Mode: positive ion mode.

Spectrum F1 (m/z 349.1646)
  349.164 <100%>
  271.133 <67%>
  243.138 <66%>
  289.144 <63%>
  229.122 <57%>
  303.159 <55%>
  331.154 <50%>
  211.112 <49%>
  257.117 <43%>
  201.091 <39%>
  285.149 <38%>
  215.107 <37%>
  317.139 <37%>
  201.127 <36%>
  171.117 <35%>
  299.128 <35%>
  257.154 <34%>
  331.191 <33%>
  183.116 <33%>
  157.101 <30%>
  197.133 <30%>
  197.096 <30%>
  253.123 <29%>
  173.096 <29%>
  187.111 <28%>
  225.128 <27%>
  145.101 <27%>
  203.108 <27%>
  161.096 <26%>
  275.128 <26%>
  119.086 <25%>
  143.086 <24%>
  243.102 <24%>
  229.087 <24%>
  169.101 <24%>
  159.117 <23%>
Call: The ion is C19H25O6+. (p = 1.00). RT = 448 s.
Annotated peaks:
349.164 = precursor
331.154 = C19H23O5+
317.139 = C18H21O5+
303.159 = C18H23O4+
299.128 = C18H19O4+
289.144 = C17H21O4+
285.149 = C18H21O3+
275.128 = C16H19O4+
271.133 = C17H19O3+
257.154 = C17H21O2+
257.117 = C16H17O3+
253.123 = C17H17O2+
243.138 = C16H19O2+
243.102 = C15H15O3+
229.122 = C15H17O2+
229.087 = C14H13O3+
225.128 = C16H17O+
215.107 = C14H15O2+
211.112 = C15H15O+
203.108 = C13H15O2+
201.127 = C14H17O+
201.091 = C13H13O2+
197.133 = C15H17+
197.096 = C14H13O+
187.111 = C13H15O+
183.116 = C14H15+
173.096 = C12H13O+
171.117 = C13H15+
169.101 = C13H13+
161.096 = C11H13O+
159.117 = C12H15+
157.101 = C12H13+
145.101 = C11H13+
143.086 = C11H11+
119.086 = C9H11+

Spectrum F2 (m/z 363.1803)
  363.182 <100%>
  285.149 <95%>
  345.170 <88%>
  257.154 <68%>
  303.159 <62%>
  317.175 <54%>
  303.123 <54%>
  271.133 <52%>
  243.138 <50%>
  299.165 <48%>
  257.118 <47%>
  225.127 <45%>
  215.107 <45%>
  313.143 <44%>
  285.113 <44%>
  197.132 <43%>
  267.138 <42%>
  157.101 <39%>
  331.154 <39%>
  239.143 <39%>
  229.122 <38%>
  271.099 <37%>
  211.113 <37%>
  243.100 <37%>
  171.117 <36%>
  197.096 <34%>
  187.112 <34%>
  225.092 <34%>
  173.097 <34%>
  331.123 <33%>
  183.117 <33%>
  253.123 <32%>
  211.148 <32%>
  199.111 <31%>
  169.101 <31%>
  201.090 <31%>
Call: The ion is C20H27O6+. (p = 1.00). RT = 451 s.
Annotated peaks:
363.182 = precursor
345.170 = C20H25O5+
331.154 = C19H23O5+
317.175 = C19H25O4+
313.143 = C19H21O4+
303.159 = C18H23O4+
303.123 = C17H19O5+
299.165 = C19H23O3+
285.149 = C18H21O3+
285.113 = C17H17O4+
271.133 = C17H19O3+
267.138 = C18H19O2+
257.154 = C17H21O2+
257.118 = C16H17O3+
253.123 = C17H17O2+
243.138 = C16H19O2+
239.143 = C17H19O+
229.122 = C15H17O2+
225.127 = C16H17O+
215.107 = C14H15O2+
211.148 = C16H19+
211.113 = C15H15O+
201.090 = C13H13O2+
199.111 = C14H15O+
197.132 = C15H17+
197.096 = C14H13O+
187.112 = C13H15O+
183.117 = C14H15+
173.097 = C12H13O+
171.117 = C13H15+
169.101 = C13H13+
157.101 = C12H13+

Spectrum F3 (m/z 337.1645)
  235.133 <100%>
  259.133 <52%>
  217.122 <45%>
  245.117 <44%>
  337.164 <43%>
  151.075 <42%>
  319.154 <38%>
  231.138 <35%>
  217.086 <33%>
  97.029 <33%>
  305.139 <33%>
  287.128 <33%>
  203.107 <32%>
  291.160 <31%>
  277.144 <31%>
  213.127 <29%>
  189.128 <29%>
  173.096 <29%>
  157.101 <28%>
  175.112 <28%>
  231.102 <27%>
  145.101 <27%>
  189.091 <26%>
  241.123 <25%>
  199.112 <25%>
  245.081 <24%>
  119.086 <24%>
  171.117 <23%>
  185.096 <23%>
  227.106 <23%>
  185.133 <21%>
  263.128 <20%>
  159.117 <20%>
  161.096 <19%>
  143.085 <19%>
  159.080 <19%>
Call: The ion is C18H25O6+. (p = 1.00). RT = 448 s.
Annotated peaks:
337.164 = precursor
319.154 = C18H23O5+
305.139 = C17H21O5+
291.160 = C17H23O4+
287.128 = C17H19O4+
277.144 = C16H21O4+
263.128 = C15H19O4+
259.133 = C16H19O3+
245.117 = C15H17O3+
241.123 = C16H17O2+
235.133 = C14H19O3+
231.138 = C15H19O2+
231.102 = C14H15O3+
227.106 = C15H15O2+
217.122 = C14H17O2+
217.086 = C13H13O3+
213.127 = C15H17O+
203.107 = C13H15O2+
199.112 = C14H15O+
189.128 = C13H17O+
189.091 = C12H13O2+
185.133 = C14H17+
185.096 = C13H13O+
175.112 = C12H15O+
173.096 = C12H13O+
171.117 = C13H15+
161.096 = C11H13O+
159.117 = C12H15+
159.080 = C11H11O+
157.101 = C12H13+
151.075 = C9H11O2+
145.101 = C11H13+
143.085 = C11H11+
119.086 = C9H11+
97.029 = C5H5O2+

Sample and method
Source given for the study: environmental samples
MS platform: Q Exactive
Preparation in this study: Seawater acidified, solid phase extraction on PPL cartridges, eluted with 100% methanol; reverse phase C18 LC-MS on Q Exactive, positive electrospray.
Extract: solid phase extraction (PPL), methanol
Material: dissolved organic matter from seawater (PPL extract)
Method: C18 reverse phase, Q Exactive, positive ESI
Project: Lab ETNP 2017 and 2018
